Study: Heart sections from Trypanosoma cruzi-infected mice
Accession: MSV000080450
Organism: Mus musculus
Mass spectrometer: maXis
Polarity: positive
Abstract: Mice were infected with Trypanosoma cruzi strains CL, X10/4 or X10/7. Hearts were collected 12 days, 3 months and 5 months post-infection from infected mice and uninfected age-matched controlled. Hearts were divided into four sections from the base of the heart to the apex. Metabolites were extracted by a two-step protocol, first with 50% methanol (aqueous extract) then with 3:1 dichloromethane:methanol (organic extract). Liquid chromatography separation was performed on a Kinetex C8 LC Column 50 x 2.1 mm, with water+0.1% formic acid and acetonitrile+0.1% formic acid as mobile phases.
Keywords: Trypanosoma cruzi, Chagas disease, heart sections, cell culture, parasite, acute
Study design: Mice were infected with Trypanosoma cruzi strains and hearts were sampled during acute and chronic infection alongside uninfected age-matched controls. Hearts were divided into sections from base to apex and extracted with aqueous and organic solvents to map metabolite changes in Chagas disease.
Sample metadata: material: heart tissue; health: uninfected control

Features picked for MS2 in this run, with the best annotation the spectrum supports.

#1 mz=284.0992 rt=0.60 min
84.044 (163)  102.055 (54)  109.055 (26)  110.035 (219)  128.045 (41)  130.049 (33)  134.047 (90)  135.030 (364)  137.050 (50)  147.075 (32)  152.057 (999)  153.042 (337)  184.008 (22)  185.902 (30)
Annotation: C10H14N5O5+; most likely C10H13N5O5 as [M+H]+. No structure assigned. Class: Purine nucleosides. (p = 0.95).
Annotated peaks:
- m/z 84.044 C4H6NO+
- m/z 102.055 C4H8NO2+
- m/z 110.035 C4H4N3O+
- m/z 128.045 C4H6N3O2+
- m/z 134.047 C5H4N5+
- m/z 152.057 C5H6N5O+
Structure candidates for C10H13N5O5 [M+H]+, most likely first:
- 0.41 Guanosine, Nc1nc2c(ncn2C2OC(CO)C(O)C2O)c(=O)[nH]1
- 0.59 none of these

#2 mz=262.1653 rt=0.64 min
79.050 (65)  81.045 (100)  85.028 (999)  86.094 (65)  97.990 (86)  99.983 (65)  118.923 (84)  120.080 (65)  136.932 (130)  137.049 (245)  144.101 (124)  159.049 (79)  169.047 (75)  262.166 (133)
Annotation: Fragments are those of a acylcarnitine. Mass fits CAR 5:0;O, C12H23NO5, as [M+H]+.
Annotated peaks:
- m/z 85.028 C4H5O2+
- m/z 120.080 C8H10N+
- m/z 144.101 C7H14NO2+
- m/z 262.166 precursor

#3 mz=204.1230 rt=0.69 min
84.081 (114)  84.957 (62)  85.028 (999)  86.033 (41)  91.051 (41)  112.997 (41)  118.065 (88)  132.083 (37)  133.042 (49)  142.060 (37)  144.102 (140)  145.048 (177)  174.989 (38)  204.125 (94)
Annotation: Composition C9H18NO4+; not identified further. (p = 1.00).
Annotated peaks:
- m/z 84.081 C5H10N+
- m/z 85.028 C4H5O2+
- m/z 118.065 C8H8N+ (loss of CH10O4)
- m/z 144.102 C7H14NO2+ (loss of C2H4O2)
- m/z 145.048 C6H9O4+ (loss of C3H9N)
- m/z 204.125 precursor

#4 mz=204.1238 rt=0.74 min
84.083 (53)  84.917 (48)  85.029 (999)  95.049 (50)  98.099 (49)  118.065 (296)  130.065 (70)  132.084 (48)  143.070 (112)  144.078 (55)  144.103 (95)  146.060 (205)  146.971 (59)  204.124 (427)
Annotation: Composition C9H18NO4+; not identified further. (p = 1.00).
Annotated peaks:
- m/z 85.029 C4H5O2+
- m/z 95.049 C6H7O+
- m/z 118.065 C8H8N+ (loss of CH10O4)
- m/z 143.070 C7H11O3+ (loss of C2H7NO)
- m/z 144.103 C7H14NO2+ (loss of C2H4O2)
- m/z 204.124 precursor

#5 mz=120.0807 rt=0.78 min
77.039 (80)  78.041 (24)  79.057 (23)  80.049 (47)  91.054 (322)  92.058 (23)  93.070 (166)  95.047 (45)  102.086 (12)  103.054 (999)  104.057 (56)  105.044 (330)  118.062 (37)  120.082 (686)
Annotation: Composition C8H10N+; not identified further. (p = 1.00).
Annotated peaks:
- m/z 77.039 C6H5+ (loss of C2H5N)
- m/z 80.049 C5H6N+ (loss of C3H4)
- m/z 91.054 C7H7+ (loss of CH3N)
- m/z 93.070 C7H9+ (loss of HCN)
- m/z 103.054 C8H7+ (loss of NH3)
- m/z 120.082 precursor

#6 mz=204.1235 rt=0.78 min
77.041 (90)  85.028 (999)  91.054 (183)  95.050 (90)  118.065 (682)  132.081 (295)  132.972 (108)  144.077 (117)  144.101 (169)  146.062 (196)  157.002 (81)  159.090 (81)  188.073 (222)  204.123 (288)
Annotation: Composition C9H18NO4+; not identified further. (p = 1.00).
Annotated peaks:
- m/z 85.028 C4H5O2+
- m/z 91.054 C7H7+
- m/z 95.050 C6H7O+
- m/z 118.065 C8H8N+ (loss of CH10O4)
- m/z 132.081 C9H10N+ (loss of H8O4)
- m/z 144.101 C7H14NO2+ (loss of C2H4O2)
- m/z 204.123 precursor

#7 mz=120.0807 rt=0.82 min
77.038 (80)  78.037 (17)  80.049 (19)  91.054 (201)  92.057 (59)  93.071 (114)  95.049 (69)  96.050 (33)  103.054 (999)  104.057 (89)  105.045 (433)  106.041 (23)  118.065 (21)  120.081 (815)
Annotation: Composition C8H10N+; not identified further. (p = 1.00).
Annotated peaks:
- m/z 77.038 C6H5+ (loss of C2H5N)
- m/z 91.054 C7H7+ (loss of CH3N)
- m/z 93.071 C7H9+ (loss of HCN)
- m/z 103.054 C8H7+ (loss of NH3)
- m/z 120.081 precursor

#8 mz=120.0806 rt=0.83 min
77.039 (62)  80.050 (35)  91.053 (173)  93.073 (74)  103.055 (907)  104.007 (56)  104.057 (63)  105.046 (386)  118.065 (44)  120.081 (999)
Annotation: Composition C8H10N+; not identified further. (p = 1.00).
Annotated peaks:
- m/z 77.039 C6H5+ (loss of C2H5N)
- m/z 91.053 C7H7+ (loss of CH3N)
- m/z 103.055 C8H7+ (loss of NH3)
- m/z 120.081 precursor

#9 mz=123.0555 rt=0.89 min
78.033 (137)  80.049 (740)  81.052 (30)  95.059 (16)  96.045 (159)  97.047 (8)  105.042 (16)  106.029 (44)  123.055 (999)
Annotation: Composition C6H7N2O+; not identified further. (p = 1.00).
Annotated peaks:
- m/z 78.033 C5H4N+ (loss of CH3NO)
- m/z 80.049 C5H6N+ (loss of HNCO)
- m/z 96.045 C5H6NO+ (loss of HCN)
- m/z 106.029 C6H4NO+ (loss of NH3)
- m/z 123.055 precursor

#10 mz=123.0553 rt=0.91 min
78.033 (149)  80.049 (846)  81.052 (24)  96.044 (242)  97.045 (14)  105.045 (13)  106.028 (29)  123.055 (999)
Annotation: Composition C6H7N2O+; not identified further. Class: Pyridines and derivatives. (p = 1.00).
Annotated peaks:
- m/z 78.033 C5H4N+ (loss of CH3NO)
- m/z 80.049 C5H6N+ (loss of HNCO)
- m/z 96.044 C5H6NO+ (loss of HCN)
- m/z 123.055 precursor

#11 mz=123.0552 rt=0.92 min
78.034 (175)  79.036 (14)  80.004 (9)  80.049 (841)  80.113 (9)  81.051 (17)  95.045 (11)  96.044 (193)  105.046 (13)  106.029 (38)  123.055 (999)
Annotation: Composition C6H7N2O+; not identified further. (p = 1.00).
Annotated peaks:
- m/z 78.034 C5H4N+ (loss of CH3NO)
- m/z 80.049 C5H6N+ (loss of HNCO)
- m/z 96.044 C5H6NO+ (loss of HCN)
- m/z 106.029 C6H4NO+ (loss of NH3)
- m/z 123.055 precursor

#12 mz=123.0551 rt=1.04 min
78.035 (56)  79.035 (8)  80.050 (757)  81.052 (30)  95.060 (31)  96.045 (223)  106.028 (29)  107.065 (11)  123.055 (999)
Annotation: Composition C6H7N2O+; not identified further. Class: Pyridines and derivatives. (p = 1.00).
Annotated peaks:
- m/z 78.035 C5H4N+ (loss of CH3NO)
- m/z 80.050 C5H6N+ (loss of HNCO)
- m/z 95.060 C5H7N2+ (loss of CO)
- m/z 96.045 C5H6NO+ (loss of HCN)
- m/z 123.055 precursor

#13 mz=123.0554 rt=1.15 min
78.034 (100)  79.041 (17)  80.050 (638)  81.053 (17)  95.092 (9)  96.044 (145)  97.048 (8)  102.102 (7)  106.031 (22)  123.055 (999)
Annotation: C6H6N2O, seen as [M+H]+; assigned to Nicotinamide, NC(=O)c1cccnc1. (p = 0.91).
Annotated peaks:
- m/z 78.034 C5H4N+ (loss of CH3NO)
- m/z 80.050 C5H6N+ (loss of HNCO)
- m/z 96.044 C5H6NO+ (loss of HCN)
- m/z 123.055 precursor
Structure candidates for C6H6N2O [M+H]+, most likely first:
- 0.91 Nicotinamide, NC(=O)c1cccnc1
- 0.09 none of these

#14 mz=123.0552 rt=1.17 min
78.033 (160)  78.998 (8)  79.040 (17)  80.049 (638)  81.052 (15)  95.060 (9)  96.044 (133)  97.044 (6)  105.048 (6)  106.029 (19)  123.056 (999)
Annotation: C6H6N2O, seen as [M+H]+; assigned to Nicotinamide, NC(=O)c1cccnc1. (p = 0.91).
Annotated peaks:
- m/z 78.033 C5H4N+ (loss of CH3NO)
- m/z 80.049 C5H6N+ (loss of HNCO)
- m/z 96.044 C5H6NO+ (loss of HCN)
- m/z 123.056 precursor
Structure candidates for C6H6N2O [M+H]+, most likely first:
- 0.91 Nicotinamide, NC(=O)c1cccnc1
- 0.09 none of these

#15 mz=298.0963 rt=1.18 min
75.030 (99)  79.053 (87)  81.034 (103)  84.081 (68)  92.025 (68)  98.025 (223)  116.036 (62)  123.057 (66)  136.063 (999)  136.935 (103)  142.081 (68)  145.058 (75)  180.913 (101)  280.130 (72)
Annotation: 5'-methylthioadenosine, CSCC1OC(n2cnc3c(N)ncnc32)C(O)C1O or a close isomer (C11H15N5O3S, [M+H]+). (p = 0.92).
Annotated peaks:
- m/z 79.053 C6H7+
- m/z 81.034 C5H5O+
- m/z 84.081 C5H10N+
- m/z 92.025 C4H2N3+
- m/z 98.025 C4H4NO2+
- m/z 116.036 C4H6NO3+
- m/z 136.063 C5H6N5+
Structure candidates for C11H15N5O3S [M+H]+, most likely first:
- 0.46 5'-methylthioadenosine, CSCC1OC(n2cnc3c(N)ncnc32)C(O)C1O
- 0.54 none of these

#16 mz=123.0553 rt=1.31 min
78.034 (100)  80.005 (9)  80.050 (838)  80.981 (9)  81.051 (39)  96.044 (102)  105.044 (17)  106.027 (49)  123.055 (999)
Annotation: C6H6N2O, seen as [M+H]+; assigned to Nicotinamide, NC(=O)c1cccnc1. (p = 0.90).
Annotated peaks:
- m/z 78.034 C5H4N+ (loss of CH3NO)
- m/z 80.050 C5H6N+ (loss of HNCO)
- m/z 96.044 C5H6NO+ (loss of HCN)
- m/z 106.027 C6H4NO+ (loss of NH3)
- m/z 123.055 precursor
Structure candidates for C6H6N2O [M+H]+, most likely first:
- 0.90 Nicotinamide, NC(=O)c1cccnc1
- 0.10 none of these

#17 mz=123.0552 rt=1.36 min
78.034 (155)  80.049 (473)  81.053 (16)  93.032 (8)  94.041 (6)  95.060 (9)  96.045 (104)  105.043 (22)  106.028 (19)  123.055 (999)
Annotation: C6H6N2O, seen as [M+H]+; assigned to Nicotinamide, NC(=O)c1cccnc1. (p = 0.91).
Annotated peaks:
- m/z 78.034 C5H4N+ (loss of CH3NO)
- m/z 80.049 C5H6N+ (loss of HNCO)
- m/z 96.045 C5H6NO+ (loss of HCN)
- m/z 123.055 precursor
Structure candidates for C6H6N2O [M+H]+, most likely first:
- 0.91 Nicotinamide, NC(=O)c1cccnc1
- 0.09 none of these

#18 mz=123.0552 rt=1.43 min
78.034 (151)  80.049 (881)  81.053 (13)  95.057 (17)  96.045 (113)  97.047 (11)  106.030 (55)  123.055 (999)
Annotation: C6H6N2O, seen as [M+H]+; assigned to Nicotinamide, NC(=O)c1cccnc1. (p = 0.90).
Annotated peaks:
- m/z 78.034 C5H4N+ (loss of CH3NO)
- m/z 80.049 C5H6N+ (loss of HNCO)
- m/z 96.045 C5H6NO+ (loss of HCN)
- m/z 106.030 C6H4NO+ (loss of NH3)
- m/z 123.055 precursor
Structure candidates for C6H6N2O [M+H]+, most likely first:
- 0.90 Nicotinamide, NC(=O)c1cccnc1
- 0.10 none of these

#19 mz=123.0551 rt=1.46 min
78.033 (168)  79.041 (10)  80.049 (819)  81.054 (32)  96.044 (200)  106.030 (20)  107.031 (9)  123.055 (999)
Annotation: C6H6N2O, seen as [M+H]+; assigned to Nicotinamide, NC(=O)c1cccnc1. (p = 0.91).
Annotated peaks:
- m/z 78.033 C5H4N+ (loss of CH3NO)
- m/z 80.049 C5H6N+ (loss of HNCO)
- m/z 96.044 C5H6NO+ (loss of HCN)
- m/z 123.055 precursor
Structure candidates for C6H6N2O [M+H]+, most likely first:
- 0.91 Nicotinamide, NC(=O)c1cccnc1
- 0.09 none of these

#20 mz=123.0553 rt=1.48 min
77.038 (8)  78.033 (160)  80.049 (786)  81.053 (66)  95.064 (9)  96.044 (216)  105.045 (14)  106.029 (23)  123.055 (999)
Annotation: C6H6N2O, seen as [M+H]+; assigned to Nicotinamide, NC(=O)c1cccnc1. (p = 0.91).
Annotated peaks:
- m/z 78.033 C5H4N+ (loss of CH3NO)
- m/z 80.049 C5H6N+ (loss of HNCO)
- m/z 96.044 C5H6NO+ (loss of HCN)
- m/z 123.055 precursor
Structure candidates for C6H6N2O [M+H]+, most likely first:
- 0.91 Nicotinamide, NC(=O)c1cccnc1
- 0.09 none of these

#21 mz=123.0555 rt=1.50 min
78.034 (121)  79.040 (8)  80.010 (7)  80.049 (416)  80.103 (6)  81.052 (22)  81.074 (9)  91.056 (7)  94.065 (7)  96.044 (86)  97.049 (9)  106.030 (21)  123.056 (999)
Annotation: C6H6N2O, seen as [M+H]+; assigned to Nicotinamide, NC(=O)c1cccnc1. Class: Pyridines and derivatives. (p = 0.91).
Annotated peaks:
- m/z 78.034 C5H4N+ (loss of CH3NO)
- m/z 80.049 C5H6N+ (loss of HNCO)
- m/z 96.044 C5H6NO+ (loss of HCN)
- m/z 106.030 C6H4NO+ (loss of NH3)
- m/z 123.056 precursor
Structure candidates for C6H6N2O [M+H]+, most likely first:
- 0.91 Nicotinamide, NC(=O)c1cccnc1
- 0.09 none of these

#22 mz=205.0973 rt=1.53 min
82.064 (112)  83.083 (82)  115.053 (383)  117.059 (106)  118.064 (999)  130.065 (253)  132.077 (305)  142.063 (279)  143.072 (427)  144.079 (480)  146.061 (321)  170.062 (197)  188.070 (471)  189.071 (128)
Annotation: Composition C11H13N2O2+; not identified further. (p = 0.92).
Annotated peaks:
- m/z 82.064 C5H8N+
- m/z 115.053 C9H7+ (loss of C2H6N2O2)
- m/z 118.064 C8H8N+ (loss of C3H5NO2)
- m/z 130.065 C9H8N+ (loss of C2H5NO2)
- m/z 146.061 C9H8NO+ (loss of C2H5NO)
- m/z 188.070 C11H10NO2+ (loss of NH3)
Structure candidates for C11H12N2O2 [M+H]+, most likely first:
- 0.22 Tryptophan, NC(Cc1c[nH]c2ccccc12)C(=O)O
- 0.78 none of these

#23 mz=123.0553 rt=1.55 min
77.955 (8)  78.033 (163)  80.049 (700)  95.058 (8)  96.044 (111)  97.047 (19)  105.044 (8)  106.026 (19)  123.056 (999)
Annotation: C6H6N2O, seen as [M+H]+; assigned to Nicotinamide, NC(=O)c1cccnc1. Class: Pyridines and derivatives. (p = 0.90).
Annotated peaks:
- m/z 78.033 C5H4N+ (loss of CH3NO)
- m/z 80.049 C5H6N+ (loss of HNCO)
- m/z 96.044 C5H6NO+ (loss of HCN)
- m/z 123.056 precursor
Structure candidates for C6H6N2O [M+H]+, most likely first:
- 0.90 Nicotinamide, NC(=O)c1cccnc1
- 0.10 none of these

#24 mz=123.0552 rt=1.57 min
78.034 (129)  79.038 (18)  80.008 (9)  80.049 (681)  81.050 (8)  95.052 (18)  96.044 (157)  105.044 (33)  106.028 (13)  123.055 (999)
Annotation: C6H6N2O, seen as [M+H]+; assigned to Nicotinamide, NC(=O)c1cccnc1. (p = 0.91).
Annotated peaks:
- m/z 78.034 C5H4N+ (loss of CH3NO)
- m/z 80.049 C5H6N+ (loss of HNCO)
- m/z 96.044 C5H6NO+ (loss of HCN)
- m/z 105.044 C6H5N2+ (loss of H2O)
- m/z 123.055 precursor
Structure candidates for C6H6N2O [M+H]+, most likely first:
- 0.91 Nicotinamide, NC(=O)c1cccnc1
- 0.09 none of these

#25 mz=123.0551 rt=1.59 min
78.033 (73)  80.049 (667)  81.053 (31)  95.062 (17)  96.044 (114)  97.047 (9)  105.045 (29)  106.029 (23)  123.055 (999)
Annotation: C6H6N2O, seen as [M+H]+; assigned to Nicotinamide, NC(=O)c1cccnc1. Class: Pyridines and derivatives. (p = 0.91).
Annotated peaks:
- m/z 78.033 C5H4N+ (loss of CH3NO)
- m/z 80.049 C5H6N+ (loss of HNCO)
- m/z 96.044 C5H6NO+ (loss of HCN)
- m/z 105.045 C6H5N2+ (loss of H2O)
- m/z 123.055 precursor
Structure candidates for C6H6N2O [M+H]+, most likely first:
- 0.91 Nicotinamide, NC(=O)c1cccnc1
- 0.09 none of these

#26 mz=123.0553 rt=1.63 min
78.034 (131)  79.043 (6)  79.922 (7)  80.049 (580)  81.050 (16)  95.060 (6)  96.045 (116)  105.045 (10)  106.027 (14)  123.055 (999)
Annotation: C6H6N2O, seen as [M+H]+; assigned to Nicotinamide, NC(=O)c1cccnc1. (p = 0.91).
Annotated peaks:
- m/z 78.034 C5H4N+ (loss of CH3NO)
- m/z 80.049 C5H6N+ (loss of HNCO)
- m/z 96.045 C5H6NO+ (loss of HCN)
- m/z 123.055 precursor
Structure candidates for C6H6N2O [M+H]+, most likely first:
- 0.91 Nicotinamide, NC(=O)c1cccnc1
- 0.09 none of these

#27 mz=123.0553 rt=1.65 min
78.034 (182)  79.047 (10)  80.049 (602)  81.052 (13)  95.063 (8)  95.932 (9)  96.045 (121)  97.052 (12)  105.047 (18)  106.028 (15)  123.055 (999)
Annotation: C6H6N2O, seen as [M+H]+; assigned to Nicotinamide, NC(=O)c1cccnc1. (p = 0.91).
Annotated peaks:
- m/z 78.034 C5H4N+ (loss of CH3NO)
- m/z 80.049 C5H6N+ (loss of HNCO)
- m/z 96.045 C5H6NO+ (loss of HCN)
- m/z 123.055 precursor
Structure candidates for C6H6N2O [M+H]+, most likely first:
- 0.91 Nicotinamide, NC(=O)c1cccnc1
- 0.09 none of these

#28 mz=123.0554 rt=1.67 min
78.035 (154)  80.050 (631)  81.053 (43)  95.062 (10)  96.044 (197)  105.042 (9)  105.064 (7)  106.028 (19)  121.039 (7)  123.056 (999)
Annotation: C6H6N2O, seen as [M+H]+; assigned to Nicotinamide, NC(=O)c1cccnc1. (p = 0.91).
Annotated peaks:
- m/z 78.035 C5H4N+ (loss of CH3NO)
- m/z 80.050 C5H6N+ (loss of HNCO)
- m/z 96.044 C5H6NO+ (loss of HCN)
- m/z 123.056 precursor
Structure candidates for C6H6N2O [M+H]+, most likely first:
- 0.91 Nicotinamide, NC(=O)c1cccnc1
- 0.09 none of these

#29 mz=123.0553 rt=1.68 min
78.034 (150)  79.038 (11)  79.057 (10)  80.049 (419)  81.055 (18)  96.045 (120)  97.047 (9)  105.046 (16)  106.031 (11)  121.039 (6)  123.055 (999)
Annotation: C6H6N2O, seen as [M+H]+; assigned to Nicotinamide, NC(=O)c1cccnc1. (p = 0.91).
Annotated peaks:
- m/z 78.034 C5H4N+ (loss of CH3NO)
- m/z 80.049 C5H6N+ (loss of HNCO)
- m/z 96.045 C5H6NO+ (loss of HCN)
- m/z 123.055 precursor
Structure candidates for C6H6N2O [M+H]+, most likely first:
- 0.91 Nicotinamide, NC(=O)c1cccnc1
- 0.09 none of these

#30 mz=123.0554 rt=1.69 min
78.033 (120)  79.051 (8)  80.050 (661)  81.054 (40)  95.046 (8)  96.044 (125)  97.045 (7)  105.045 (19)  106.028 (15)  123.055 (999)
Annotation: C6H6N2O, seen as [M+H]+; assigned to Nicotinamide, NC(=O)c1cccnc1. (p = 0.91).
Annotated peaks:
- m/z 78.033 C5H4N+ (loss of CH3NO)
- m/z 80.050 C5H6N+ (loss of HNCO)
- m/z 96.044 C5H6NO+ (loss of HCN)
- m/z 123.055 precursor
Structure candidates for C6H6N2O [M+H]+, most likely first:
- 0.91 Nicotinamide, NC(=O)c1cccnc1
- 0.09 none of these

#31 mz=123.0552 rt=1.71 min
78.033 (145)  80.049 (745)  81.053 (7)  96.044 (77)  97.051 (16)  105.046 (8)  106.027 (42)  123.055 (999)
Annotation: C6H6N2O, seen as [M+H]+; assigned to Nicotinamide, NC(=O)c1cccnc1. Class: Pyridines and derivatives. (p = 0.91).
Annotated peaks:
- m/z 78.033 C5H4N+ (loss of CH3NO)
- m/z 80.049 C5H6N+ (loss of HNCO)
- m/z 96.044 C5H6NO+ (loss of HCN)
- m/z 106.027 C6H4NO+ (loss of NH3)
- m/z 123.055 precursor
Structure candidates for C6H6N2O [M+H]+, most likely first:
- 0.91 Nicotinamide, NC(=O)c1cccnc1
- 0.09 none of these

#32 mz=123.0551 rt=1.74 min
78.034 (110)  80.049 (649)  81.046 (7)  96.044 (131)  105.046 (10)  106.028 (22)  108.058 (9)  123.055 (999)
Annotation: C6H6N2O, seen as [M+H]+; assigned to Nicotinamide, NC(=O)c1cccnc1. Class: Pyridines and derivatives. (p = 0.90).
Annotated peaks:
- m/z 78.034 C5H4N+ (loss of CH3NO)
- m/z 80.049 C5H6N+ (loss of HNCO)
- m/z 96.044 C5H6NO+ (loss of HCN)
- m/z 123.055 precursor
Structure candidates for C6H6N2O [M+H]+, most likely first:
- 0.90 Nicotinamide, NC(=O)c1cccnc1
- 0.10 none of these

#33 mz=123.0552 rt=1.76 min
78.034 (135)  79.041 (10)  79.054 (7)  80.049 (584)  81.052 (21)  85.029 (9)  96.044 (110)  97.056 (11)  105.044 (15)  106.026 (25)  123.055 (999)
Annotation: C6H6N2O, seen as [M+H]+; assigned to Nicotinamide, NC(=O)c1cccnc1. Class: Pyridines and derivatives. (p = 0.91).
Annotated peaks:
- m/z 78.034 C5H4N+ (loss of CH3NO)
- m/z 80.049 C5H6N+ (loss of HNCO)
- m/z 96.044 C5H6NO+ (loss of HCN)
- m/z 123.055 precursor
Structure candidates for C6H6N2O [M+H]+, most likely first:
- 0.91 Nicotinamide, NC(=O)c1cccnc1
- 0.09 none of these
